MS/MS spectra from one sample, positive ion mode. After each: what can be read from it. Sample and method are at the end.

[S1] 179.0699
m/z:79.054 h:6 id:C6H7+ (C4H4O3 lost)
m/z:95.049 h:5 id:C6H7O+ (C4H4O2 lost)
m/z:105.070 h:10
m/z:107.049 h:42 id:C7H7O+ (C3H4O2 lost)
m/z:120.044 h:10
m/z:133.065 h:9 id:C9H9O+ (CH2O2 lost)
m/z:135.044 h:100 id:C8H7O2+ (C2H4O lost)
m/z:136.047 h:5
m/z:137.023 h:10
m/z:161.059 h:23 id:C10H9O2+ (H2O lost)
m/z:179.070 h:23 id:C10H11O3+ precursor
Annotation?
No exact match. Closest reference: Vanylglycol, COc1cc(C(O)CO)ccc1O ([M+H-H2O]+ 167.0703), shifted by +12.0000 (+C). Ion formula C10H11O3+. The formula is firmer than the structure. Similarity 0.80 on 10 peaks. tR 0.7 min.

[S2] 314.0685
m/z:118.086 h:57 id:C5H12NO2+ (C8H4O4S lost)
m/z:134.060 h:23 id:C8H8NO+ (C5H8O5S lost)
m/z:162.037 h:23 id:C9H8NS+ (C4H8O6 lost)
m/z:176.070 h:30 id:C10H10NO2+ (C3H6O4S lost)
m/z:190.032 h:37 id:C10H8NOS+ (C3H8O5 lost)
m/z:202.086 h:40 id:C12H12NO2+ (CH4O4S lost)
m/z:208.042 h:42 id:C10H10NO2S+ (C3H6O4 lost)
m/z:219.062 h:28
m/z:236.037 h:37 id:C11H10NO3S+ (C2H6O3 lost)
m/z:250.053 h:23 id:C12H12NO3S+ (CH2O2 + H2O lost)
m/z:252.032 h:38 id:C11H10NO4S+ (C2H6O2 lost)
m/z:278.048 h:100 id:C13H12NO4S+ (2 H2O lost)
m/z:296.058 h:27 id:C13H14NO5S+ (H2O lost)
m/z:314.070 h:28 id:C13H16NO6S+ precursor
What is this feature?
C13H16NO6S+; most likely C13H15NO6S as [M+H]+. No structure assigned. tR 0.7 min.

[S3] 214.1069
m/z:57.070 h:12 id:C4H9+ (C6H7NO4 lost)
m/z:81.033 h:11 id:C5H5O+ (C5H11NO3 lost)
m/z:81.070 h:10 id:C6H9+ (C4H7NO4 lost)
m/z:83.049 h:6 id:C5H7O+ (C5H9NO3 lost)
m/z:85.065 h:8 id:C5H9O+ (C5H7NO3 lost)
m/z:86.096 h:13
m/z:95.049 h:6 id:C6H7O+ (C4H9NO3 lost)
m/z:95.085 h:8 id:C7H11+ (C3H5NO4 lost)
m/z:139.039 h:5 id:C7H7O3+ (C3H9NO lost)
m/z:141.054 h:6 id:C7H9O3+ (C3H7NO lost)
m/z:151.074 h:7
m/z:172.096 h:100 id:C8H14NO3+ (C2H2O lost)
m/z:179.070 h:6 id:C10H11O3+ (H2O + NH3 lost)
m/z:214.107 h:22 id:C10H16NO4+ precursor
Best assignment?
Composition C10H16NO4+; not identified further. tR 0.7 min.

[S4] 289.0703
m/z:187.075 h:8 id:C12H11O2+ (C3H2O4 lost)
m/z:215.070 h:21 id:C13H11O3+ (C2H2O3 lost)
m/z:227.070 h:9 id:C14H11O3+ (CH2O3 lost)
m/z:243.065 h:37 id:C14H11O4+ (CH2O2 lost)
m/z:245.080 h:13 id:C14H13O4+ (CO2 lost)
m/z:271.059 h:86 id:C15H11O5+ (H2O lost)
m/z:272.063 h:10
m/z:289.070 h:100 id:C15H13O6+ precursor
Identity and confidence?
C15H13O6+ fits the precursor and fragments; [M+H]+ of C15H12O6. Structure not assigned. tR 0.8 min.

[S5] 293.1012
m/z:201.091 h:8 id:C13H13O2+ (C2H4O4 lost)
m/z:211.075 h:5 id:C14H11O2+ (CH6O4 lost)
m/z:213.090 h:5 id:C14H13O2+ (CH4O4 lost)
m/z:229.085 h:26 id:C14H13O3+ (CH2O2 + H2O lost)
m/z:231.101 h:5 id:C14H15O3+ (CH2O3 lost)
m/z:239.069 h:7 id:C15H11O3+ (3 H2O lost)
m/z:257.080 h:100 id:C15H13O4+ (2 H2O lost)
m/z:258.083 h:8
m/z:275.091 h:31 id:C15H15O5+ (H2O lost)
Identity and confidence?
[M+H]+ of Altenuene (C15H16O6); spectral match. COc1cc(O)c2c(c1)C1=CC(O)C(O)CC1(C)OC2=O. tR 0.8 min.

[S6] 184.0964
m/z:67.054 h:4 id:C5H7+ (C4H7NO3 lost)
m/z:81.070 h:12 id:C6H9+ (C3H5NO3 lost)
m/z:93.070 h:5 id:C7H9+ (C2H5NO3 lost)
m/z:97.065 h:5 id:C6H9O+ (C3H5NO2 lost)
m/z:121.065 h:5 id:C8H9O+ (CH5NO2 lost)
m/z:121.101 h:10
m/z:123.116 h:4
m/z:125.059 h:33 id:C7H9O2+ (C2H5NO lost)
m/z:139.075 h:42 id:C8H11O2+ (CH3NO lost)
m/z:157.086 h:6 id:C8H13O3+ (HCN lost)
m/z:166.086 h:11 id:C9H12NO2+ (H2O lost)
m/z:167.070 h:22 id:C9H11O3+ (NH3 lost)
m/z:167.106 h:6
m/z:184.096 h:100 id:C9H14NO3+ precursor
What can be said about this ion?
C9H14NO3+; most likely C9H13NO3 as [M+H]+. No structure assigned. tR 0.8 min.
Candidates for C9H13NO3 [M+H]+, with the chance of each: 3-Aipta, CC(=O)C1=C(O)C(C(C)C)NC1=O: 0.20; something else: 0.80

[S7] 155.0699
m/z:67.054 h:10 id:C5H7+ (C3H4O3 lost)
m/z:72.937 h:21
m/z:79.054 h:8 id:C6H7+ (C2H4O3 lost)
m/z:81.070 h:13 id:C6H9+ (C2H2O3 lost)
m/z:90.947 h:8
m/z:95.049 h:100 id:C6H7O+ (C2H4O2 lost)
m/z:109.028 h:14 id:C6H5O2+ (C2H6O lost)
m/z:109.065 h:13 id:C7H9O+ (CH2O2 lost)
m/z:113.059 h:8 id:C6H9O2+ (C2H2O lost)
m/z:113.963 h:47
m/z:127.039 h:9 id:C6H7O3+ (C2H4 lost)
m/z:131.974 h:27
m/z:137.023 h:13
m/z:155.070 h:22 id:C8H11O3+ precursor
What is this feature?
Composition C8H11O3+; not identified further. tR 0.8 min.

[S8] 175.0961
m/z:83.085 h:11 id:C6H11+ (C2H4O4 lost)
m/z:87.044 h:24 id:C4H7O2+ (C4H8O2 lost)
m/z:93.070 h:11 id:C7H9+ (CH6O4 lost)
m/z:95.049 h:10 id:C6H7O+ (C2H8O3 lost)
m/z:97.065 h:9 id:C6H9O+ (C2H6O3 lost)
m/z:101.023 h:19 id:C4H5O3+ (C4H10O lost)
m/z:111.080 h:90 id:C7H11O+ (CH2O2 + H2O lost)
m/z:113.059 h:13 id:C6H9O2+ (C2H6O2 lost)
m/z:115.039 h:42 id:C5H7O3+ (C3H8O lost)
m/z:121.064 h:8 id:C8H9O+ (3 H2O lost)
m/z:139.075 h:100 id:C8H11O2+ (2 H2O lost)
m/z:156.011 h:19
m/z:157.015 h:13
m/z:157.086 h:25 id:C8H13O3+ (H2O lost)
Identity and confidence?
C8H15O4+; most likely C8H14O4 as [M+H]+. No structure assigned. tR 0.7 min.

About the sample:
Organism: Alternaria
Mass spectrometer: Q Exactive
Study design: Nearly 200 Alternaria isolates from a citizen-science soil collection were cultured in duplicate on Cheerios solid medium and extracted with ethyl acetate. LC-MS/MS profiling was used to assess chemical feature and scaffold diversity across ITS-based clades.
Time: 3 weeks
Method: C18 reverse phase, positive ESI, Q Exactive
Material: fungal culture extract
Extract: ethyl acetate
Dataset: Chemical and Genetic Fungal Diversity
MassIVE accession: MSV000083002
